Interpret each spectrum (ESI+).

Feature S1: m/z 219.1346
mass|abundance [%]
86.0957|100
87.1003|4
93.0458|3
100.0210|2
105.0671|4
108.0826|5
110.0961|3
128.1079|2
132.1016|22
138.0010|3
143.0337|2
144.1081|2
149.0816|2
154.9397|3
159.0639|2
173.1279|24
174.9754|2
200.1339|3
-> Likely formula C9H18N2O4 ([M+H]+, ion C9H19N2O4+). Class: Carboxylic acids and derivatives. Estimated probability 0.94. RT 1.1 min.
Candidates for C9H18N2O4 [M+H]+, with the chance of each: 30% Serylleucine, CC(C)CC(NC(=O)C(N)CO)C(=O)O; 6% Ser-Ile, CCC(C)C(NC(=O)C(N)CO)C(=O)O; 64% something else
Fragment ions: 173.1279: C8H17N2O2+; 132.1016: C6H14NO2+; 86.0957: C5H12N+

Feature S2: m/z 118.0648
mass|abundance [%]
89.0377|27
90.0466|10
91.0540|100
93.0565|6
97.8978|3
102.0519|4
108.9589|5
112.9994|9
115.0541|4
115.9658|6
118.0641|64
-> Composition C8H8N+; not identified further. Estimated probability 1.00. RT 2.1 min.
Fragment ions: 118.0641: C8H8N+ (precursor); 91.0540: C7H7+; 90.0466: C7H6+•; 89.0377: C7H5+

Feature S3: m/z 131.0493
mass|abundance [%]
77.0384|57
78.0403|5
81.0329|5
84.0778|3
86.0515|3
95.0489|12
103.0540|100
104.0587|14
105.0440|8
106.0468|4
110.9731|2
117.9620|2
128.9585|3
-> Composition C9H7O+; not identified further. Estimated probability 1.00. RT 1.1 min.
Fragment ions: 103.0540: C8H7+; 81.0329: C5H5O+; 77.0384: C6H5+

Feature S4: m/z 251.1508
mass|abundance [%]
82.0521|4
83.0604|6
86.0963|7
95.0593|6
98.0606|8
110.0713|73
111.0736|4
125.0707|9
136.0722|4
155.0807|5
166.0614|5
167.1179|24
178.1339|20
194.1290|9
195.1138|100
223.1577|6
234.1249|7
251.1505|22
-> Likely formula C12H18N4O2 ([M+H]+, ion C12H19N4O2+). Class: Carboxylic acids and derivatives. Estimated probability 0.85. RT 0.9 min.
Candidates for C12H18N4O2 [M+H]+, with the chance of each: 37% Cyclo(histidyl-leucyl), CC(C)CC1NC(=O)C(Cc2cnc[nH]2)NC1=O; 63% something else
Fragment ions: 251.1505: C12H19N4O2+ (precursor); 234.1249: C12H16N3O2+; 195.1138: C10H15N2O2+; 194.1290: C10H16N3O+; 178.1339: C10H16N3+; 167.1179: C9H15N2O+; 166.0614: C7H8N3O2+; 155.0807: C7H11N2O2+; 125.0707: C6H9N2O+; 110.0713: C5H8N3+; 98.0606: C5H8NO+; 86.0963: C5H12N+; 83.0604: C4H7N2+

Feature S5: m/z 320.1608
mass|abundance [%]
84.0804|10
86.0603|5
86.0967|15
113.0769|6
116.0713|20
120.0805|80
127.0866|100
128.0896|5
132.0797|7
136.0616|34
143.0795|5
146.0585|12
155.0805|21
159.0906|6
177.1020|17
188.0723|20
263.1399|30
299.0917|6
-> Likely formula C16H21N3O4 ([M+H]+, ion C16H22N3O4+). Estimated probability 0.97. RT 2.4 min.
Candidates for C16H21N3O4 [M+H]+, with the chance of each: 11% Gly-Phe-Pro, NCC(=O)NC(Cc1ccccc1)C(=O)N1CCCC1C(=O)O; 5% Gly-Pro-Phe, NCC(=O)N1CCCC1C(=O)NC(Cc1ccccc1)C(=O)O; 84% something else
Fragment ions: 263.1399: C14H19N2O3+; 177.1020: C10H13N2O+; 127.0866: C6H11N2O+; 120.0805: C8H10N+; 116.0713: C5H10NO2+; 86.0967: C5H12N+; 86.0603: C4H8NO+; 84.0804: C5H10N+

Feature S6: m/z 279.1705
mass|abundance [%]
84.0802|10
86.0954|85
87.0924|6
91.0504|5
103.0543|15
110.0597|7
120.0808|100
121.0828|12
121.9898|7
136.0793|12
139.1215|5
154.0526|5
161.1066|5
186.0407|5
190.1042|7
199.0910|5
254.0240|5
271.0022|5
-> Likely formula C15H22N2O3 ([M+H]+, ion C15H23N2O3+). Estimated probability 0.98. RT 2.5 min.
Fragment ions: 161.1066: C10H13N2+; 120.0808: C8H10N+; 110.0597: C6H8NO+; 103.0543: C8H7+; 91.0504: C2H7N2O2+; 87.0924: C4H11N2+; 84.0802: C5H10N+

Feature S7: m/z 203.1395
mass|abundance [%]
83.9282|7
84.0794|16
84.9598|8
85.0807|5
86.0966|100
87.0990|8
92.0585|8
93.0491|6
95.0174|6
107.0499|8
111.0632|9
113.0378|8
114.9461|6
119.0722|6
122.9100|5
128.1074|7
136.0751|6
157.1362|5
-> Composition C9H19N2O3+; not identified further. Estimated probability 0.96. RT 1.1 min.
Candidates for C9H18N2O3 [M+H]+, with the chance of each: 6% Leu-ala, CC(C)CC(N)C(=O)NC(C)C(=O)O; 6% Ala-Ile, CCC(C)C(NC(=O)C(C)N)C(=O)O; 88% something else
Fragment ions: 136.0751: C8H10NO+; 128.1074: C7H14NO+; 107.0499: C7H7O+; 86.0966: C5H12N+

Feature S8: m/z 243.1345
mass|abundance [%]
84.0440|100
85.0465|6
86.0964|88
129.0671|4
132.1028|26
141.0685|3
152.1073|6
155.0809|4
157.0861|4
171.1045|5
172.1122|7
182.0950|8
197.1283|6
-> Composition C11H19N2O4+; not identified further. Class: Carboxylic acids and derivatives. Estimated probability 1.00. RT 2.5 min.
Fragment ions: 197.1283: C10H17N2O2+; 157.0861: C8H13O3+; 152.1073: C9H14NO+; 132.1028: C6H14NO2+; 86.0964: C5H12N+; 84.0440: C4H6NO+

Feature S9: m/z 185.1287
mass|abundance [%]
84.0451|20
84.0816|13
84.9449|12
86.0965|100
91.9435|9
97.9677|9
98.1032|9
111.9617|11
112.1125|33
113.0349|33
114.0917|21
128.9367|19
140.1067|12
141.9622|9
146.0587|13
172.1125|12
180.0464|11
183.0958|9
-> Composition C9H17N2O2+; not identified further. Estimated probability 0.90. RT 2.5 min.
Fragment ions: 140.1067: C8H14NO+; 114.0917: C6H12NO+; 113.0349: C4H5N2O2+; 112.1125: C7H14N+; 86.0965: C5H12N+; 84.0816: C5H10N+; 84.0451: C4H6NO+

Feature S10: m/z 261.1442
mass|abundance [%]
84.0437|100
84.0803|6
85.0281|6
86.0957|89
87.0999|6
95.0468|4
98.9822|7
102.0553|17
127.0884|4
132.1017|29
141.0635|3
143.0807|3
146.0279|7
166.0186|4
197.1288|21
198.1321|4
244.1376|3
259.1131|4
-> Likely formula C11H20N2O5 ([M+H]+, ion C11H21N2O5+). Class: Carboxylic acids and derivatives. Estimated probability 0.96. RT 1.4 min.
Candidates for C11H20N2O5 [M+H]+, with the chance of each: 50% Glu-Leu, CC(C)CC(NC(=O)C(N)CCC(=O)O)C(=O)O; 4% glutamylisoleucine, CCC(C)C(NC(=O)C(N)CCC(=O)O)C(=O)O; 46% something else
Fragment ions: 197.1288: C10H17N2O2+; 132.1017: C6H14NO2+; 102.0553: C4H8NO2+; 86.0957: C5H12N+; 85.0281: C4H5O2+; 84.0803: C5H10N+; 84.0437: C4H6NO+

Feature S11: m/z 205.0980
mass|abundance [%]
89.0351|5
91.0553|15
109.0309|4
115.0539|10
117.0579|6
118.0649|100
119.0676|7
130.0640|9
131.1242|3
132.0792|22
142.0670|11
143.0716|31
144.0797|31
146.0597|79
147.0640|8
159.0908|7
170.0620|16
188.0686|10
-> [M+H]+ of Tryptophan (C11H12N2O2); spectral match. c1ccc2[nH]cc(CC(N)C(=O)O)c2c1. RT 2.0 min.
Fragment ions: 159.0908: C10H11N2+ tryptophan immonium; 146.0597: C9H8NO+; 118.0649: C8H8N+; 115.0539: C9H7+

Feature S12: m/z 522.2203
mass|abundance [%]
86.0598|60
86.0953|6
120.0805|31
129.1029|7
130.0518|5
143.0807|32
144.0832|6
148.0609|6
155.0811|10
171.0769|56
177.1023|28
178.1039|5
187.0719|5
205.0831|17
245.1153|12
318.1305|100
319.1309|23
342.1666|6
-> Likely formula C23H31N5O9 ([M+H]+, ion C23H32N5O9+). Estimated probability 0.97. RT 2.3 min.
Candidates for C23H31N5O9 [M+H]+, with the chance of each: 15% NCC(=O)NC(Cc1ccccc1)C(=O)N1CC(O)CC1C(=O)NCC(=O)NC(CCC(=O)O)C(=O)O (in silico); 85% something else
Fragment ions: 342.1666: C15H24N3O6+; 318.1305: C12H20N3O7+; 245.1153: C13H15N3O2+•; 187.0719: C7H11N2O4+; 177.1023: C10H13N2O+; 171.0769: C7H11N2O3+; 155.0811: C7H11N2O2+; 143.0807: C6H11N2O2+; 129.1029: C6H13N2O+; 120.0805: C8H10N+; 86.0598: C4H8NO+

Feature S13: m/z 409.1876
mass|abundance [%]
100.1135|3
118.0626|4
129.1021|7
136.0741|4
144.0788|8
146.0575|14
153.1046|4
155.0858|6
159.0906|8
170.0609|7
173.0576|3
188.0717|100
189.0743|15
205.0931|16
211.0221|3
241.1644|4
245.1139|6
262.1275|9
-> Likely formula C22H24N4O4 ([M+H]+, ion C22H25N4O4+). Estimated probability 0.91. RT 2.1 min.
Fragment ions: 205.0931: C6H13N4O4+; 188.0717: C11H10NO2+; 170.0609: C11H8NO+; 155.0858: C12H11+; 129.1021: C6H13N2O+

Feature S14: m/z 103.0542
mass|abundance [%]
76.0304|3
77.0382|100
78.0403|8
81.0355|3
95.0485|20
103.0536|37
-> Composition C8H7+; not identified further. Estimated probability 0.99. RT 1.1 min.
Fragment ions: 103.0536: C8H7+ (precursor); 77.0382: C6H5+

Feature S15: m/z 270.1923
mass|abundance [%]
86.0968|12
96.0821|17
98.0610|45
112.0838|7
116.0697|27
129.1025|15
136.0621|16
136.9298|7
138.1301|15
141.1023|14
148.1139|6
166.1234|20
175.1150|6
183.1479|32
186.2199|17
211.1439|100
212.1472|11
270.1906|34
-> Likely formula C12H23N5O2 ([M+H]+, ion C12H24N5O2+). Class: Carboxylic acids and derivatives. Estimated probability 0.92. RT 1.7 min.
Candidates for C12H23N5O2 [M+H]+, with the chance of each: 49% cyclo(L-Leu-Arg), CC(C)CC1NC(=O)C(CCCNC(=N)N)NC1=O; 8% CCC(C)C1NC(=O)C(CCCNC(=N)N)NC1=O (in silico); 43% something else
Fragment ions: 270.1906: C12H24N5O2+ (precursor); 211.1439: C11H19N2O2+; 166.1234: C10H16NO+; 141.1023: C7H13N2O+; 136.0621: C5H6N5+; 129.1025: C6H13N2O+; 116.0697: C5H10NO2+; 98.0610: C5H8NO+; 86.0968: C5H12N+

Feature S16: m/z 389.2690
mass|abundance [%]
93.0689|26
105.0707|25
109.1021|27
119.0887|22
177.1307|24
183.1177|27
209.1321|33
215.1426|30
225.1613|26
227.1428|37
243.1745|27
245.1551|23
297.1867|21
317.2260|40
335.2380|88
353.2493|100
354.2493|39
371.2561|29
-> Composition C24H37O4+; not identified further. Class: Steroids and steroid derivatives. Estimated probability 1.00. RT 4.4 min.
Fragment ions: 371.2561: C24H35O3+; 353.2493: C24H33O2+; 335.2380: C24H31O+; 317.2260: C24H29+; 243.1745: C17H23O+; 227.1428: C16H19O+; 215.1426: C15H19O+; 209.1321: C16H17+; 183.1177: C14H15+; 109.1021: C8H13+; 105.0707: C8H9+; 93.0689: C7H9+

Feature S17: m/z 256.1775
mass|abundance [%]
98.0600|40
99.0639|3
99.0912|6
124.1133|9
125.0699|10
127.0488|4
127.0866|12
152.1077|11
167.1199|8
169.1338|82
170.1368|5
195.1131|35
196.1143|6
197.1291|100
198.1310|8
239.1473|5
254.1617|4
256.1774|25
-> Likely formula C11H21N5O2 ([M+H]+, ion C11H22N5O2+). Class: Carboxylic acids and derivatives. Estimated probability 0.98. RT 1.0 min.
Candidates for C11H21N5O2 [M+H]+, with the chance of each: 17% CC(C)C1NC(=O)C(CCCNC(=N)N)NC1=O (in silico); 83% something else
Fragment ions: 256.1774: C11H22N5O2+ (precursor); 197.1291: C10H17N2O2+; 195.1131: C10H15N2O2+; 169.1338: C9H17N2O+; 152.1077: C9H14NO+; 127.0866: C6H11N2O+; 99.0912: C5H11N2+; 98.0600: C5H8NO+

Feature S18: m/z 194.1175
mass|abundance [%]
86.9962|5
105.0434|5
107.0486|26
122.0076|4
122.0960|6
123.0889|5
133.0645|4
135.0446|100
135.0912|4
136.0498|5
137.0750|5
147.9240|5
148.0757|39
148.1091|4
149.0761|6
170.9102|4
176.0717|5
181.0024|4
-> Likely formula C11H15NO2 ([M+H]+, ion C11H16NO2+). Estimated probability 0.93. RT 2.9 min.
Fragment ions: 148.0757: C9H10NO+; 135.0446: C8H7O2+; 133.0645: C9H9O+; 122.0960: C8H12N+; 107.0486: C7H7O+

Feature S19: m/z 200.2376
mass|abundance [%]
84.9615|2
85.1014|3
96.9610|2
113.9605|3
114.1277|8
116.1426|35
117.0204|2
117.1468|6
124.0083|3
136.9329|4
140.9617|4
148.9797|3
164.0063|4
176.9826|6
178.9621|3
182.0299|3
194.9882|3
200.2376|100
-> Composition C13H30N+; not identified further. Class: Organonitrogen compounds. Estimated probability 0.95. RT 3.8 min.
Fragment ions: 200.2376: C13H30N+ (precursor); 116.1426: C7H18N+; 114.1277: C7H16N+; 85.1014: C6H13+

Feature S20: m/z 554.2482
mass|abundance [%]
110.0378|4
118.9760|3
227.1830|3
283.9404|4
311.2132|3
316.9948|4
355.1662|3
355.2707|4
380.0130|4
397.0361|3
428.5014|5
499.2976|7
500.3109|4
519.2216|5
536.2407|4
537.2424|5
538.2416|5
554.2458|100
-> Unassigned. RT 4.0 min.

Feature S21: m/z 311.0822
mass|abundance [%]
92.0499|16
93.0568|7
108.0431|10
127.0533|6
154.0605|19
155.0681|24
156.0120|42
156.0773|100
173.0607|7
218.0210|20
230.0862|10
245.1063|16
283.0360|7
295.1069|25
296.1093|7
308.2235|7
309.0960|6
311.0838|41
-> C12H14N4O4S, [M+H]+: Sulfadimethoxine or an isomer (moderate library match). COc1cc(NS(=O)(=O)c2ccc(N)cc2)nc(OC)n1 Could also be Sulfadoxine (COc1ncnc(NS(=O)(=O)c2ccc(N)cc2)c1OC). Class: Benzenoids / Benzene and substituted derivatives. RT 3.4 min.
Fragment ions: 311.0838: C12H15N4O4S+ (precursor); 156.0773: C6H10N3O2+; 156.0120: C6H6NO2S+; 155.0681: C6H9N3O2+•; 154.0605: C6H8N3O2+; 127.0533: C10H7+; 108.0431: C4H4N4+•; 92.0499: C6H6N+

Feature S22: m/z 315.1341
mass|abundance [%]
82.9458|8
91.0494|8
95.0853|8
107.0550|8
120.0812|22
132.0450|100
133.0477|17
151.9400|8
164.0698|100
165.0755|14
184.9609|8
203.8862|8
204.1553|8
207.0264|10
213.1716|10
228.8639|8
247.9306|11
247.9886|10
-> Likely formula C17H18N2O4 ([M+H]+, ion C17H19N2O4+). Estimated probability 0.98. RT 4.8 min.
Fragment ions: 164.0698: C9H10NO2+; 132.0450: C8H6NO+; 120.0812: C8H10N+; 95.0853: C7H11+; 91.0494: C2H7N2O2+

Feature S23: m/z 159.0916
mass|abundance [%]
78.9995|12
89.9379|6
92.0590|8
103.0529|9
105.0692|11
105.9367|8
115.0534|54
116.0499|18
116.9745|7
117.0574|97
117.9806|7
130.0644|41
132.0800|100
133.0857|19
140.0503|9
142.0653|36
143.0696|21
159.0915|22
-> Likely formula C10H10N2 ([M+H]+, ion C10H11N2+). Estimated probability 0.92. RT 2.1 min.
Candidates for C10H10N2 [M+H]+, with the chance of each: 39% 1,2,3,4-tetrahydropyrrolo[2,3-b]indole, c1ccc2c3c([nH]c2c1)NCC3; 10% 3-(aziridin-2-yl)-1H-indole, c1ccc2c(C3CN3)c[nH]c2c1; 6% 2-(1H-indol-3-yl)ethanimine, N=CCc1c[nH]c2ccccc12; 45% something else
Fragment ions: 159.0915: C10H11N2+ (precursor); 142.0653: C10H8N+; 132.0800: C9H10N+; 130.0644: C9H8N+; 117.0574: C8H7N+•; 116.0499: C8H6N+; 115.0534: C9H7+; 105.0692: C8H9+

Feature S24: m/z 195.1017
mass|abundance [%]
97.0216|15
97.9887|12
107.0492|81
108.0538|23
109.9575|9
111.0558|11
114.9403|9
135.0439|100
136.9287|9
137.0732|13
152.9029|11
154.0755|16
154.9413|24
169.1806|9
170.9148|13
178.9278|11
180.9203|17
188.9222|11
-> Composition C11H15O3+; not identified further. Estimated probability 0.92. RT 3.9 min.
Fragment ions: 135.0439: C8H7O2+; 107.0492: C7H7O+

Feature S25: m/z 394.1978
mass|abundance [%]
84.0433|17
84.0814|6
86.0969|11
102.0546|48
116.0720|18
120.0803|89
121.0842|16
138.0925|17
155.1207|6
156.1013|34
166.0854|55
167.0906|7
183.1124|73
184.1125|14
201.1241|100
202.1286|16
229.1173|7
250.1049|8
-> [M+H]+ of C19H27N3O6. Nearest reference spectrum Glu-Val-Phe, CC(C)C(NC(=O)C(N)CCC(=O)O)C(=O)NC(Cc1ccccc1)C(=O)O; the fit is partial, so an isomer is as likely. RT 2.5 min.
Fragment ions: 229.1173: C10H17N2O4+; 201.1241: C9H17N2O3+; 184.1125: C13H14N+; 183.1124: C9H15N2O2+; 166.0854: C9H12NO2+; 156.1013: C8H14NO2+; 120.0803: C8H10N+; 102.0546: C4H8NO2+; 86.0969: C5H12N+; 84.0814: C5H10N+

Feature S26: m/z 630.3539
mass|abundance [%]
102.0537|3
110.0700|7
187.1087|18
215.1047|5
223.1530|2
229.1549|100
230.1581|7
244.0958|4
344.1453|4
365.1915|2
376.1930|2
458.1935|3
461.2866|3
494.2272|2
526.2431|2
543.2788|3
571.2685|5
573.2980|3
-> No annotation. RT 3.3 min.

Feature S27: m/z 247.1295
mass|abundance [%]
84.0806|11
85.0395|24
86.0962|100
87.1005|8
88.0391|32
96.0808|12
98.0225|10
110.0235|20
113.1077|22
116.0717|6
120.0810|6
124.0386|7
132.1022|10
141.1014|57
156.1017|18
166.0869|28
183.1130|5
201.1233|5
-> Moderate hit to aspartylleucine, CC(C)CC(NC(=O)C(N)CC(=O)O)C(=O)O; C10H18N2O5 as [M+H]+. The formula is firmer than the structure. RT 1.2 min.
Fragment ions: 201.1233: C9H17N2O3+; 183.1130: C9H15N2O2+; 166.0869: C9H12NO2+; 156.1017: C8H14NO2+; 141.1014: C7H13N2O+; 132.1022: C6H14NO2+; 124.0386: C6H6NO2+; 120.0810: C8H10N+; 113.1077: C6H13N2+; 110.0235: C5H4NO2+; 88.0391: C3H6NO2+; 86.0962: C5H12N+; 85.0395: C3H5N2O+; 84.0806: C5H10N+

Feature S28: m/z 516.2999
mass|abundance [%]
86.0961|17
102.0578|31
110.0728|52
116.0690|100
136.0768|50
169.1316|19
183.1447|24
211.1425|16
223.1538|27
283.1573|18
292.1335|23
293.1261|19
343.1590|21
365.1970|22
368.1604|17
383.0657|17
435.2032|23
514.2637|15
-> Unassigned. RT 2.8 min.

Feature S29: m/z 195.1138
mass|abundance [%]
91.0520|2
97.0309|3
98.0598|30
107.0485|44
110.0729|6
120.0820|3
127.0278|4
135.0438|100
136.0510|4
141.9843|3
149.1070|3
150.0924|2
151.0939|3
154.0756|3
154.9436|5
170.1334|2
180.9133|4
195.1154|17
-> Composition C10H15N2O2+; not identified further. Estimated probability 1.00. RT 2.2 min.
Candidates for C10H14N2O2 [M+H]+, with the chance of each: 47% O=C1C2CCCN2C(=O)C2CCCN12; 5% C=CCC1NC(=O)C2CCCN2C1=O; 4% 3,6-bis(prop-2-enyl)piperazine-2,5-dione, C=CCC1NC(=O)C(CC=C)NC1=O; 44% something else
Fragment ions: 135.0438: C8H7O2+; 107.0485: C7H7O+; 98.0598: C5H8NO+

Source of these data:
Species: Bacteroides vulgatus
Mass spectrometer: maXis
Sample metadata: time: 72 h anaerobic incubation; extract: methanol; method: polar C18 reverse phase, positive ESI, maXis Q-ToF; medium: fecal culture medium with bile salts; material: bacterial culture; strain: Bacteroides vulgatus CL09T03C04
Project: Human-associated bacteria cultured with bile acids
